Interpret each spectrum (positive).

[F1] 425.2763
(70.0673,15)
(71.0703,1)
(72.0822,3)
(86.0974,12) [C5H12N+]
(98.0610,5) [C5H8NO+]
(116.0712,27) [C5H10NO2+]
(117.0746,2)
(120.0820,1)
(126.0554,7) [C6H8NO2+]
(155.1553,3)
(167.1545,1)
(169.1339,91) [C9H17N2O+]
(170.1371,10)
(183.1495,73) [C10H19N2O+]
(184.1529,9)
(197.1285,54) [C10H17N2O2+]
(198.1325,7)
(211.1443,100) [C11H19N2O2+]
(212.1477,11)
(213.1522,1)
(215.1391,14) [C10H19N2O3+]
(216.1406,1)
(241.1548,2)
(282.2188,3)
(310.2132,19) [C16H28N3O3+]
(311.2171,3)
(312.1920,12) [C15H26N3O4+]
(313.1960,2)
(425.2782,9) [C21H37N4O5+ (precursor)]
Annotation: C21H37N4O5+; most likely C21H36N4O5 as [M+H]+. No structure assigned. Retention time: 3.7 min.
Candidates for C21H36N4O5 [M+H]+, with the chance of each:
CC(C)CC(N)C(=O)N1CCCC1C(=O)NC(C(=O)N1CCCC1C(=O)O)C(C)C (in silico), p=0.14
CCC(C)C(N)C(=O)N1CCCC1C(=O)NC(C(=O)N1CCCC1C(=O)O)C(C)C (in silico), p=0.04
something else, p=0.82

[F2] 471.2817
(70.0668,13)
(84.0808,4)
(86.0976,9) [C5H12N+]
(120.0804,3)
(129.1026,3)
(132.1014,7) [C6H14NO2+]
(136.0775,3)
(155.0848,2)
(156.0801,3)
(183.1226,2)
(183.1477,8)
(197.1286,11) [C10H17N2O2+]
(199.0654,3)
(199.1080,78) [C9H15N2O3+]
(200.1090,9)
(201.1216,2)
(211.1445,13) [C11H19N2O2+]
(212.1392,2)
(225.1230,4) [C11H17N2O3+]
(227.1023,79) [C10H15N2O4+]
(228.1066,8)
(243.1339,46) [C11H19N2O4+]
(244.1365,4)
(245.1175,6) [C15H17O3+]
(261.1417,15)
(262.1488,4)
(340.1861,14)
(341.1942,4)
(358.1974,100) [C16H28N3O6+]
(359.1996,18)
(360.2042,3)
(471.2798,14) [C22H39N4O7+ (precursor)]
Annotation: C22H39N4O7+; most likely C22H38N4O7 as [M+H]+. No structure assigned. Retention time: 3.8 min.

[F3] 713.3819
(167.0844,2)
(169.1341,8) [C9H17N2O+]
(171.1146,2)
(184.1084,3) [C8H14N3O2+]
(197.1288,11) [C10H17N2O2+]
(199.1085,5) [C9H15N2O3+]
(212.1027,30) [C9H14N3O3+]
(213.1059,3)
(214.1217,4)
(254.1493,2)
(266.1509,3) [C13H20N3O3+]
(283.1756,4) [C12H27O7+]
(295.1394,3) [C12H23O8+]
(298.1766,9) [C14H24N3O4+]
(311.1705,24) [C13H27O8+]
(312.1715,4)
(313.1487,3)
(319.1631,4)
(351.2022,2) [C16H31O8+]
(399.1871,6)
(412.2195,4)
(416.2140,54)
(417.2165,12)
(418.2161,2)
(492.2464,2)
(499.2481,4) [C16H35N8O10+]
(509.2696,9) [C18H37N8O9+]
(517.2614,5) [C21H37N6O9+]
(518.2589,2)
(580.3458,6)
(608.3371,10) [C25H48N6O11+•]
(609.3414,4)
(614.3123,9)
(615.3160,2)
(695.3699,4)
(713.3812,100) [C31H53N8O11+ (precursor)]
Annotation: C31H53N8O11+; most likely C31H52N8O11 as [M+H]+. No structure assigned. Retention time: 3.2 min.
Candidates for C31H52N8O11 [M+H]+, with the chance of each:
CC(C)C(N)C(=O)N1CCCC1C(=O)NC(C(=O)N1CCCC1C(=O)NC(CC(N)=O)C(=O)NC(C(=O)NC(CO)C(=O)O)C(C)C)C(C)O (in silico), p=0.15
something else, p=0.85

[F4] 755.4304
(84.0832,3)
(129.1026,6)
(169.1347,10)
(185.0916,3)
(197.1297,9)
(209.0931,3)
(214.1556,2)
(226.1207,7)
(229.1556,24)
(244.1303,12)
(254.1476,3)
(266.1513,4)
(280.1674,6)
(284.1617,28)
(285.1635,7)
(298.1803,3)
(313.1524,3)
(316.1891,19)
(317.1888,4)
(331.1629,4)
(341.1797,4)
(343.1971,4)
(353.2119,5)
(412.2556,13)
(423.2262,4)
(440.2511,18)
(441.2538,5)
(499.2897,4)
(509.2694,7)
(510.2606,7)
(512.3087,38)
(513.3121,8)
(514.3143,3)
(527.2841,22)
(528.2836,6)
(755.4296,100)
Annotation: Not annotated. Retention time: 3.3 min.

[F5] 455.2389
(114.0915,5) [C6H12NO+]
(120.0795,17)
(126.0898,3)
(129.1024,4)
(150.0910,35) [C9H12NO+]
(151.0967,5)
(180.1031,11) [C10H14NO2+]
(182.1188,15) [C10H16NO2+]
(184.0726,3)
(194.1178,28) [C11H16NO2+]
(195.1204,4)
(198.1133,24) [C10H16NO3+]
(199.1172,4)
(216.1234,100) [C10H18NO4+]
(217.1256,10)
(234.1326,3)
(246.1102,6)
(262.1448,5) [C15H20NO3+]
(264.1259,3)
(272.1303,12)
(293.1825,5)
(297.1587,10)
(298.1544,3)
(302.1375,5)
(303.1729,3)
(320.1525,16) [C20H20N2O2+•]
(338.1630,4)
(345.1776,4)
(346.1851,3)
(371.1961,48) [C21H27N2O4+]
(372.1985,14)
(391.2265,3)
(401.2060,11) [C19H31NO8+•]
(402.2064,3)
(419.2184,31) [C22H31N2O6+]
(420.2247,8)
Annotation: C22H35N2O8+; most likely C22H34N2O8 as [M+H]+. No structure assigned. Retention time: 4.0 min.

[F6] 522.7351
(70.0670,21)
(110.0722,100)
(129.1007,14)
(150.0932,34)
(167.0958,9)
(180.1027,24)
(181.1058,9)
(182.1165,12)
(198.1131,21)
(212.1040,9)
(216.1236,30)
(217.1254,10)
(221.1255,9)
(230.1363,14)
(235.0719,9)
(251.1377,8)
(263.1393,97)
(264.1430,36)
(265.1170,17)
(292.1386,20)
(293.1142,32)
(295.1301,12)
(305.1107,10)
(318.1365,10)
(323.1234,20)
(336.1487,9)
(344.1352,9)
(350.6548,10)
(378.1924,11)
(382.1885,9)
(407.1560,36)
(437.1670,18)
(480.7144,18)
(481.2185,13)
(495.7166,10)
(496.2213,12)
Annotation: Unknown. Retention time: 3.3 min.

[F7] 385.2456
(70.0672,36)
(72.0818,6) [C4H10N+]
(84.0817,11) [C5H10N+]
(86.0980,19)
(91.0547,6) [C7H7+]
(110.0721,18) [C5H8N3+]
(129.1013,21)
(136.0753,21) [C8H10NO+]
(141.1048,5)
(169.1344,100) [C9H17N2O+]
(170.1374,10)
(175.1073,32) [C7H15N2O3+]
(183.1494,35) [C10H19N2O+]
(184.1505,8)
(197.1285,55) [C10H17N2O2+]
(211.1436,38)
(212.1407,6) [C10H18N3O2+]
(231.1130,5)
(272.1591,73)
(273.1654,16)
(383.1768,7)
Annotation: C18H33N4O5+; most likely C18H32N4O5 as [M+H]+. No structure assigned. Retention time: 3.0 min.
Candidates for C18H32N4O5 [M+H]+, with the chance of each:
CCC(C)C(N)C(=O)N1CCCC1C(=O)NC(C(=O)NCC(=O)O)C(C)C (in silico), p=0.07
CC(C)CC(N)C(=O)N1CCCC1C(=O)NC(C(=O)NCC(=O)O)C(C)C (in silico), p=0.04
something else, p=0.89

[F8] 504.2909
(86.0962,3)
(98.0608,2)
(110.0720,2)
(129.1019,3)
(164.1059,8)
(165.1093,2)
(194.1177,9) [C11H16NO2+]
(195.1198,4)
(196.1340,2)
(209.1320,2)
(212.1266,20)
(213.1305,5)
(229.1535,24)
(230.1393,100) [C11H20NO4+]
(231.1415,17)
(248.1496,17) [C11H22NO5+]
(249.1534,3)
(260.1989,3)
(261.1577,7)
(291.1682,4)
(297.1797,4)
(309.1789,11)
(310.1870,4)
(327.1942,2)
(337.1722,3)
(355.1856,10)
(420.2498,30) [C22H34N3O5+]
(421.2560,7)
(450.2618,10) [C23H36N3O6+]
(451.2675,3)
(468.2724,37) [C23H38N3O7+]
(469.2724,11)
(486.2816,5) [C23H40N3O8+]
(487.2809,2)
(502.3219,2)
(504.2910,3) [C23H42N3O9+ (precursor)]
Annotation: C23H42N3O9+; most likely C23H41N3O9 as [M+H]+. No structure assigned. Class: Carboxylic acids and derivatives. Retention time: 3.5 min.

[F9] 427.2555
(70.0682,14)
(86.0976,23) [C5H12N+]
(110.0720,13) [C5H8N3+]
(116.0712,26) [C5H10NO2+]
(120.0804,6) [C8H10N+]
(127.0860,7) [C6H11N2O+]
(129.1018,12) [C6H13N2O+]
(132.0802,4) [C9H10N+]
(136.0717,4) [C3H10N3O3+]
(153.1001,7)
(155.0833,10)
(171.1128,100) [C8H15N2O2+]
(172.1156,11)
(173.1293,4) [C8H17N2O2+]
(181.0963,6)
(183.1497,41) [C10H19N2O+]
(184.1522,5)
(186.1107,9)
(198.0887,11) [C8H12N3O3+]
(199.1080,88) [C9H15N2O3+]
(200.1099,10)
(211.1437,26) [C11H19N2O2+]
(217.1176,5)
(228.1051,4)
(229.1552,12) [C11H21N2O3+]
(230.1401,4) [C11H20NO4+]
(263.1364,5) [C9H19N4O5+]
(264.1222,27) [C12H16N4O3+•]
(291.1660,4) [C11H23N4O5+]
(294.1815,6) [C15H24N3O3+]
(312.1898,22)
(313.1976,4)
(341.1498,18)
(343.1638,9)
(389.1703,8)
(427.2565,11) [C20H35N4O6+ (precursor)]
Annotation: C20H35N4O6+; most likely C20H34N4O6 as [M+H]+. No structure assigned. Retention time: 3.2 min.
Candidates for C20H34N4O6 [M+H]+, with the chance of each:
CCC(C)C(NC(=O)C1CCCN1C(=O)C(N)C(C)O)C(=O)N1CCCC1C(=O)O (in silico), p=0.07
CC(C)CC(NC(=O)C1CCCN1C(=O)C(N)C(C)O)C(=O)N1CCCC1C(=O)O (in silico), p=0.06
something else, p=0.87

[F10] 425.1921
(110.0725,5)
(116.0710,21) [C5H10NO2+]
(120.0803,13) [C8H10N+]
(129.1013,4)
(132.0812,7) [C9H10N+]
(144.0770,6)
(162.0920,7) [C10H12NO+]
(171.0825,3)
(172.0842,3)
(186.0907,6)
(198.0908,17)
(202.0893,5)
(204.1011,3)
(210.0891,5)
(218.1207,3)
(228.1038,8)
(229.1081,3)
(230.1228,3)
(242.1054,4)
(244.0960,4)
(246.1124,21) [C14H16NO3+]
(247.1159,9)
(263.1407,12)
(264.1241,100) [C14H18NO4+]
(265.1256,20)
(266.1271,3)
(282.1322,4)
(289.1527,4)
(341.1488,68) [C16H23NO7+•]
(342.1550,15)
(371.1612,7) [C20H23N2O5+]
(372.1647,3)
(389.1720,62) [C20H25N2O6+]
(390.1725,4)
(407.1788,13)
(408.1894,4)
Annotation: C20H29N2O8+; most likely C20H28N2O8 as [M+H]+. No structure assigned. Class: Carboxylic acids and derivatives. Retention time: 3.1 min.
Candidates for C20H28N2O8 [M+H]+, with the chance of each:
O=C(CNC(Cc1ccccc1)C(=O)N1CCCC1C(=O)O)C(O)C(O)C(O)CO (in silico), p=0.19
O=C(O)C1CCCN1C(=O)C(Cc1ccccc1)NCC1(O)OC(CO)C(O)C1O (in silico), p=0.04
something else, p=0.77

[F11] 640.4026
(84.0824,3)
(129.1028,6) [C6H13N2O+]
(157.0978,3) [C7H13N2O2+]
(165.1391,2) [C10H17N2+]
(169.1326,6)
(185.0916,4)
(197.1268,8) [C8H15N5O+•]
(198.1347,2) [C8H16N5O+]
(198.1606,3) [C10H20N3O+]
(208.1443,2) [C11H18N3O+]
(209.1313,2)
(226.1575,11)
(229.1554,24) [C11H21N2O3+]
(230.1568,5)
(284.1599,20) [C11H20N6O3+•]
(285.1608,3)
(290.1859,3) [C14H22N6O+•]
(298.1773,2)
(307.2117,17) [C15H31O6+]
(308.2000,5)
(313.1855,5) [C13H29O8+]
(316.1879,16)
(317.1939,3)
(325.2238,29)
(326.2260,6)
(394.2437,10) [C18H36NO8+]
(395.2378,2)
(412.2560,31) [C19H34N5O5+]
(413.2584,9)
(414.2588,2)
(512.3107,10)
(513.3143,5)
(514.3178,2)
(622.3918,8) [C30H52N7O7+]
(623.3900,5)
(640.4024,100) [C30H54N7O8+ (precursor)]
Annotation: C30H54N7O8+; most likely C30H53N7O8 as [M+H]+. No structure assigned. Retention time: 3.1 min.

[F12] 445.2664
(70.0678,6)
(72.0827,34)
(86.0969,12) [C5H12N+]
(110.0742,11)
(129.1030,9) [C6H13N2O+]
(130.0848,4)
(132.1013,26)
(136.0742,4)
(141.1033,7) [C7H13N2O+]
(143.1181,4)
(166.0879,9)
(167.0902,4)
(169.0958,4)
(169.1324,7)
(171.1491,100) [C9H19N2O+]
(172.1535,21)
(173.1308,5)
(183.1144,6)
(183.1495,4) [C10H19N2O+]
(185.0909,8)
(187.1079,24) [C8H15N2O3+]
(197.1303,9)
(199.1452,26) [C10H19N2O2+]
(201.1233,28) [C9H17N2O3+]
(202.1289,4)
(212.0956,13) [C13H12N2O+•]
(213.1313,4)
(215.1030,19) [C9H15N2O4+]
(215.1388,7) [C10H19N2O3+]
(229.1204,9)
(230.1351,6)
(235.1248,4)
(247.1288,45) [C10H19N2O5+]
(248.1347,7)
(257.1513,4)
(314.1707,10)
Annotation: C20H37N4O7+; most likely C20H36N4O7 as [M+H]+. No structure assigned. Retention time: 3.5 min.
Candidates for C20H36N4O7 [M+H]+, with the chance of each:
CC(C)CC(NC(=O)C(CC(=O)O)NC(=O)C(NC(=O)C(N)C(C)C)C(C)C)C(=O)O (in silico), p=0.16
CCC(C)C(NC(=O)C(CC(=O)O)NC(=O)C(NC(=O)C(N)C(C)C)C(C)C)C(=O)O (in silico), p=0.05
something else, p=0.79

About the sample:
Source given for the study: food metagenome
Instrument: maXis
Sample metadata: setting: solid material, frozen; method: C18 reverse phase UHPLC, ESI positive, Bruker maXis impact HD; material: Elk; extract: ethanol-water (19:1)
Data set: GFOP - Food - Beverage - Data set 1
Tags: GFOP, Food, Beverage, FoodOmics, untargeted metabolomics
